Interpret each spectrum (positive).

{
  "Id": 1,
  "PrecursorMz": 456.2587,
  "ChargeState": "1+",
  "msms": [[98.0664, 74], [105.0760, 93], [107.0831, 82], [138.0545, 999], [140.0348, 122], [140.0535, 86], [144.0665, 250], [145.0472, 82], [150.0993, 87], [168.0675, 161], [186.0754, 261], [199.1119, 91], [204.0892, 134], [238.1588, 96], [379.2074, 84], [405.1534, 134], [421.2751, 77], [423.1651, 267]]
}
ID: The ion is C23H38NO8+. Estimated probability 0.94. Retention time: 4.6 min.
Peaks:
138.0545 C7H8NO2+
140.0348 C6H6NO3+
144.0665 C6H10NO3+
186.0754 C8H12NO4+
199.1119 C14H15O+
238.1588 C17H20N+
Ranked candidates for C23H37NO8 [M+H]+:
Brasilane E, CC(=O)NC1C(OCC2(C=O)OC23CC(C)(C)CC2C(C)CCC23)OC(CO)C(O)C1O: 0.10
other: 0.90

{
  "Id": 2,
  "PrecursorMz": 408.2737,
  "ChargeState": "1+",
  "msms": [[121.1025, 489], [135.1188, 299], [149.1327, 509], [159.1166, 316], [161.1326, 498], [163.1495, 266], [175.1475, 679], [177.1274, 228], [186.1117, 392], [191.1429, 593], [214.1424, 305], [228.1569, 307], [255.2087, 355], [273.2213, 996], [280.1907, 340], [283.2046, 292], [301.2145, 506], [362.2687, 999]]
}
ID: Ion C23H38NO5+, likely [M+H]+ of C23H37NO5; structure open. Estimated probability 0.97. Retention time: 5.0 min.
Peaks:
149.1327 C11H17+
159.1166 C12H15+
161.1326 C12H17+
175.1475 C13H19+
177.1274 C12H17O+
186.1117 C9H16NO3+
191.1429 C13H19O+
273.2213 C19H29O+
280.1907 C16H26NO3+
283.2046 C20H27O+
362.2687 C22H36NO3+
Ranked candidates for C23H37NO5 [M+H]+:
C=C1CCC2C(C)(C(=O)O)CCCC2(C)C1CCC(C)CC(=O)NC(C)C(=O)O (in silico): 0.09
C=C1CCC2C(C)(C(=O)NC(C)C(=O)O)CCCC2(C)C1CCC(C)CC(=O)O (in silico): 0.03
other: 0.88

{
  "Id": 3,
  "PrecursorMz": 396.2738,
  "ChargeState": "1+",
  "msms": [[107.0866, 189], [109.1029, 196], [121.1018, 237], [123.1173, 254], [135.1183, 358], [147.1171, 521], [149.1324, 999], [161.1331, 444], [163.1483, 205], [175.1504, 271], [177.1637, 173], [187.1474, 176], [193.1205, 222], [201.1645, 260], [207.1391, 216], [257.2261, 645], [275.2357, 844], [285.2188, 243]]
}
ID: The ion is C22H38NO5+. Estimated probability 0.97. Retention time: 5.0 min.
Peaks:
107.0866 C8H11+
121.1018 C9H13+
123.1173 C9H15+
147.1171 C11H15+
149.1324 C11H17+
161.1331 C12H17+
163.1483 C12H19+
177.1637 C13H21+
201.1645 C15H21+
207.1391 C13H19O2+
257.2261 C19H29+

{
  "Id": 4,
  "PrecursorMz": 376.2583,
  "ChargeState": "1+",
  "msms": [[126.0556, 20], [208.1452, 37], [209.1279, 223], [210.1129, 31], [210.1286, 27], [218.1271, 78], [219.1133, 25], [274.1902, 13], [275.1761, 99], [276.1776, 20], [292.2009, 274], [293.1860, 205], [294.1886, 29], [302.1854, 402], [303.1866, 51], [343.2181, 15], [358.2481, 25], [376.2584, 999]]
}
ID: The ion is C21H34N3O3+. Likely class: Benzene and substituted derivatives. Estimated probability 0.94. Retention time: 5.2 min.
Peaks:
126.0556 C6H8NO2+
208.1452 C11H18N3O+
209.1279 C11H17N2O2+
210.1129 C11H16NO3+
219.1133 C12H15N2O2+
275.1761 C16H23N2O2+
292.2009 C16H26N3O2+
293.1860 C16H25N2O3+
302.1854 C17H24N3O2+
358.2481 C21H32N3O2+
376.2584 precursor

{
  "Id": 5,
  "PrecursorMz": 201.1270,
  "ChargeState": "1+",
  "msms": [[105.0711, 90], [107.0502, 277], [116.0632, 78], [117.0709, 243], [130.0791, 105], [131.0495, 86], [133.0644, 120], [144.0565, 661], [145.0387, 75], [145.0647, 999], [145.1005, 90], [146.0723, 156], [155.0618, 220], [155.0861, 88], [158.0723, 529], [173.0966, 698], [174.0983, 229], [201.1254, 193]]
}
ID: The ion is C14H17O+. Estimated probability 0.94. Retention time: 5.3 min.
Peaks:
107.0502 C7H7O+
117.0709 C9H9+
131.0495 C9H7O+
133.0644 C9H9O+
144.0565 C10H8O+•
145.0647 C10H9O+
145.1005 C11H13+
146.0723 C10H10O+•
155.0861 C12H11+
158.0723 C11H10O+•
173.0966 C12H13O+
201.1254 precursor

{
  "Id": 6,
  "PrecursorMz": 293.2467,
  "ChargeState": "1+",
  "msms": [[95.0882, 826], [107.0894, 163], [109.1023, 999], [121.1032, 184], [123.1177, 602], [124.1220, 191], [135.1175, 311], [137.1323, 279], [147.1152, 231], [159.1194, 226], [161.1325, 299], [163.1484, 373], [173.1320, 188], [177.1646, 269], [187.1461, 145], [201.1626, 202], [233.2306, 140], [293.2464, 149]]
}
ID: The ion is C19H33O2+. Estimated probability 0.99. Retention time: 5.7 min.
Peaks:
109.1023 C8H13+
123.1177 C9H15+
135.1175 C10H15+
137.1323 C10H17+
161.1325 C12H17+
163.1484 C12H19+
177.1646 C13H21+
293.2464 precursor

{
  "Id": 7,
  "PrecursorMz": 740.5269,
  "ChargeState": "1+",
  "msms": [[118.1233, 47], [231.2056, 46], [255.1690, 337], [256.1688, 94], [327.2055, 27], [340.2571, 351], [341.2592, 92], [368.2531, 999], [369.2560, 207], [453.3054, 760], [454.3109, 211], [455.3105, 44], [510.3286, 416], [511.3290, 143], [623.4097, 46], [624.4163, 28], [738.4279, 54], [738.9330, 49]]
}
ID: Ion C37H70N7O8+, likely [M+H]+ of C37H69N7O8; structure open. Likely class: Polypeptides. Estimated probability 0.91. Retention time: 5.8 min.
Peaks:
118.1233 C6H16NO+
255.1690 C11H21N5O2+•
340.2571 C13H34N5O5+
510.3286 C25H44N5O6+

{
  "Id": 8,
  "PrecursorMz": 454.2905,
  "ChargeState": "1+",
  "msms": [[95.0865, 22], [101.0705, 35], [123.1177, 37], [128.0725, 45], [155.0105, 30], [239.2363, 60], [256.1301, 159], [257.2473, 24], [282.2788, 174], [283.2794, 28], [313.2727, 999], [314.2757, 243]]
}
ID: lysophosphatidylethanolamine; LPE 16:0; C21H44NO7P; [M+H]+. Retention time: 6.0 min.
Peaks:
239.2363 C16H31O+
256.1301 C9H23NO5P+
282.2788 C18H36NO+
313.2727 C19H37O3+

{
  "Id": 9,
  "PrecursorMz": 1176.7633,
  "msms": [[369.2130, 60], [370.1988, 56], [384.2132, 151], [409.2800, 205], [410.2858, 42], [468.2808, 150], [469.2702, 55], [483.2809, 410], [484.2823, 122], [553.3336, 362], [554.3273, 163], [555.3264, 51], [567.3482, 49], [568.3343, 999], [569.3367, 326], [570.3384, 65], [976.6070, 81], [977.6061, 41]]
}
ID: Not annotated. Retention time: 6.3 min.

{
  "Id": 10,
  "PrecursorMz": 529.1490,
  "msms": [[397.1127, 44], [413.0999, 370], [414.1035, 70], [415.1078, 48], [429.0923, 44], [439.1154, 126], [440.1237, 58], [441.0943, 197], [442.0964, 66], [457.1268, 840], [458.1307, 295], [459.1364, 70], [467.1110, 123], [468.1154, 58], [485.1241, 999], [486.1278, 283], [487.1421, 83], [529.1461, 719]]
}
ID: Unassigned. Retention time: 6.9 min.

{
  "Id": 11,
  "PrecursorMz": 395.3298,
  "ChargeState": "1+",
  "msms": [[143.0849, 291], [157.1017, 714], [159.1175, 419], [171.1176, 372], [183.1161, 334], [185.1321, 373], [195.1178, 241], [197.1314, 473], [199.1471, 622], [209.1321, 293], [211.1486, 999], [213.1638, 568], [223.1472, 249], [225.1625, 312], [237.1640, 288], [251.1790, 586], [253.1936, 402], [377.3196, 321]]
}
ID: The ion is C28H43O+. Likely class: Steroids and steroid derivatives. Estimated probability 1.00. Retention time: 7.2 min.
Peaks:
143.0849 C11H11+
157.1017 C12H13+
159.1175 C12H15+
171.1176 C13H15+
183.1161 C14H15+
185.1321 C14H17+
195.1178 C15H15+
209.1321 C16H17+
211.1486 C16H19+
213.1638 C16H21+
237.1640 C18H21+
251.1790 C19H23+
377.3196 C28H41+
Ranked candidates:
Cerevisterol, CC(C)C(C)C=CC(C)C1CCC2C3=CC(O)C4(O)CC(O)CCC4(C)C3CCC21C as [M+H-2H2O]+: 0.16
ergosta-5,7,22,24(28)-tetraen-3beta-ol, C=C(C=CC(C)C1CCC2C3=CC=C4CC(O)CCC4(C)C3CCC21C)C(C)C as [M+H]+: 0.14
2beta,3beta,12alpha-trihydroxyergosta-7,22-diene, CC(C)C(C)C=CC(C)C1CCC2C3=CCC4CC(O)C(O)CC4(C)C3CC(O)C21C as [M+H-2H2O]+: 0.06
other: 0.64

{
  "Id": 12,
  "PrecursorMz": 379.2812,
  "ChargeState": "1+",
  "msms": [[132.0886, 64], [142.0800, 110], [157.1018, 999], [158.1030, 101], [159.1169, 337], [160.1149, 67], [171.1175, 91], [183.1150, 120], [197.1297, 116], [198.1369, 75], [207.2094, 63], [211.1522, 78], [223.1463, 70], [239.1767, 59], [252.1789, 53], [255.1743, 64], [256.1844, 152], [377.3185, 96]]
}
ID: [M+Na]+ of MG 18:1, C21H40O4. Another ion of the same compound would help confirm this. Estimated probability 0.90. Retention time: 7.4 min.
Peaks:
157.1018 C12H13+
159.1169 C12H15+
171.1175 C13H15+

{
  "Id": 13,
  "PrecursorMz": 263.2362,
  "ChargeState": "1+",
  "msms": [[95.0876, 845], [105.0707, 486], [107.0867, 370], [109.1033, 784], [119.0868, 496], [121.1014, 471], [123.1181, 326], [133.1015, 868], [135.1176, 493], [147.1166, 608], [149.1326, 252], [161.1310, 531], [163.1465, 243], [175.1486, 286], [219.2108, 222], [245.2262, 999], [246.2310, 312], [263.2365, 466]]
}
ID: The ion is C18H31O+. Likely class: Fatty Acyls. Estimated probability 1.00. Retention time: 7.4 min.
Peaks:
105.0707 C8H9+
107.0867 C8H11+
121.1014 C9H13+
133.1015 C10H13+
135.1176 C10H15+
147.1166 C11H15+
149.1326 C11H17+
175.1486 C13H19+
219.2108 C16H27+
245.2262 C18H29+
263.2365 precursor

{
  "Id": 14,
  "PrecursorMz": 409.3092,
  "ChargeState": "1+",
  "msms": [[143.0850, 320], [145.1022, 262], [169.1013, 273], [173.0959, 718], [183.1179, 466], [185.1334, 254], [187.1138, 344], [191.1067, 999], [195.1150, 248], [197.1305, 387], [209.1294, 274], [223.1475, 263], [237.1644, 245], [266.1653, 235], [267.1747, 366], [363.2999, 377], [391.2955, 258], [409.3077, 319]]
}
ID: The ion is C28H41O2+. Estimated probability 0.93. Retention time: 8.0 min.
Peaks:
143.0850 C11H11+
145.1022 C11H13+
169.1013 C13H13+
173.0959 C12H13O+
183.1179 C14H15+
185.1334 C14H17+
191.1067 C12H15O2+
223.1475 C17H19+
237.1644 C18H21+
267.1747 C19H23O+
409.3077 precursor

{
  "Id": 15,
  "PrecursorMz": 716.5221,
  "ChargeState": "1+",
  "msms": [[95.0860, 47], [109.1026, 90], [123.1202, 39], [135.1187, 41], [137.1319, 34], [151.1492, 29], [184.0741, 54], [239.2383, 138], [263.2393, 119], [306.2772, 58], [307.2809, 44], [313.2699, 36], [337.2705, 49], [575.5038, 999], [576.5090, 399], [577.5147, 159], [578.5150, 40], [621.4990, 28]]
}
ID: The ion is C39H75NO8P+. Likely class: Glycerophospholipids. Estimated probability 1.00. Retention time: 8.4 min.
Peaks:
95.0860 C7H11+
184.0741 C5H15NO4P+
239.2383 C16H31O+
575.5038 C37H67O4+

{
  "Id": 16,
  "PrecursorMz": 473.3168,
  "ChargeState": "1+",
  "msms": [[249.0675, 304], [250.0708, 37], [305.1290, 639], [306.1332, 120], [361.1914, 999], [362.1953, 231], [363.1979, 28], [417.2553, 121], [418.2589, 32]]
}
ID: Ion C29H46O3P+, likely [M+H]+ of C29H45O3P; structure open. Likely class: Benzene and substituted derivatives. Estimated probability 0.94. Retention time: 8.4 min.
Peaks:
249.0675 C13H14O3P+
305.1290 C17H22O3P+
361.1914 C21H30O3P+
417.2553 C25H38O3P+
Ranked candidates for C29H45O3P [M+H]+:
CC(C)(C)c1ccc(OP(C)(=O)Oc2ccc(C(C)(C)C)cc2C(C)(C)C)c(C(C)(C)C)c1: 0.25
bis(2,4-ditert-butylphenyl) methyl phosphite, COP(Oc1ccc(C(C)(C)C)cc1C(C)(C)C)Oc1ccc(C(C)(C)C)cc1C(C)(C)C: 0.14
Cc1cc(C(C)(C)C)c(OP(O)Oc2ccc(C(C)(C)C)cc2C(C)(C)C)c(C(C)(C)C)c1: 0.11
other: 0.50

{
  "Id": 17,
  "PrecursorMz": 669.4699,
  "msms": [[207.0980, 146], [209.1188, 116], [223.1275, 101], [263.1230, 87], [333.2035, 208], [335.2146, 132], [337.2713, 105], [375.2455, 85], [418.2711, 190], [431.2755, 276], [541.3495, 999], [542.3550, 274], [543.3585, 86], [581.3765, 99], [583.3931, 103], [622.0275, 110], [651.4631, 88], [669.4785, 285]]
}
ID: No annotation. Retention time: 8.7 min.

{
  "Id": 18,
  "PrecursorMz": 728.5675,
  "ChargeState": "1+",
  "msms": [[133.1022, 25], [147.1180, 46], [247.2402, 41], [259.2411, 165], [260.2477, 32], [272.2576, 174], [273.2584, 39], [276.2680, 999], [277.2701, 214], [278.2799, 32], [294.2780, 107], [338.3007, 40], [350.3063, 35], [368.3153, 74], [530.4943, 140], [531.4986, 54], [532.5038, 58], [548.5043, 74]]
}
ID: [M+H]+ of HexCer 35:2;O3, C41H77NO9. Estimated probability 0.96. Retention time: 8.8 min.
Peaks:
147.1180 C11H15+
259.2411 C19H31+
272.2576 C16H34NO2+
276.2680 C19H34N+
368.3153 C22H42NO3+
530.4943 C35H64NO2+
548.5043 C35H66NO3+

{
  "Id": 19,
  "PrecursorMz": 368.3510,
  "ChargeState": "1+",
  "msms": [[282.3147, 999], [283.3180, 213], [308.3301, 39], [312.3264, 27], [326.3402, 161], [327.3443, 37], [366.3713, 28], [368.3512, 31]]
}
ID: The ion is C23H46NO2+. Estimated probability 0.99. Retention time: 9.0 min.
Peaks:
282.3147 C19H40N+
368.3512 precursor

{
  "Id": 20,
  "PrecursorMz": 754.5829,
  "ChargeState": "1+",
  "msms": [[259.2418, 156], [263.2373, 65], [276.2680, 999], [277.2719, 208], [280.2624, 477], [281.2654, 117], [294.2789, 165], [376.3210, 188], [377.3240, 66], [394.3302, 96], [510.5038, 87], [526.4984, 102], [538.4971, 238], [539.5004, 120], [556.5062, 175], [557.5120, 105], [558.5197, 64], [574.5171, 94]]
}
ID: Ion C43H80NO9+, likely [M+H]+ of C43H79NO9; structure open. Estimated probability 0.99. Retention time: 9.1 min.
Peaks:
259.2418 C19H31+
263.2373 C18H31O+
276.2680 C19H34N+
280.2624 C18H34NO+
294.2789 C19H36NO+
376.3210 C24H42NO2+
394.3302 C24H44NO3+
510.5038 C36H64N+
526.4984 C36H64NO+

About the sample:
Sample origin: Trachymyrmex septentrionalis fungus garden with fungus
Instrument: maXis
Run details: strain: JKS1884; method: C18 reverse phase, ESI positive, maXis Q-TOF; material: fungus garden; extract: dichloromethane-methanol 2:1
Data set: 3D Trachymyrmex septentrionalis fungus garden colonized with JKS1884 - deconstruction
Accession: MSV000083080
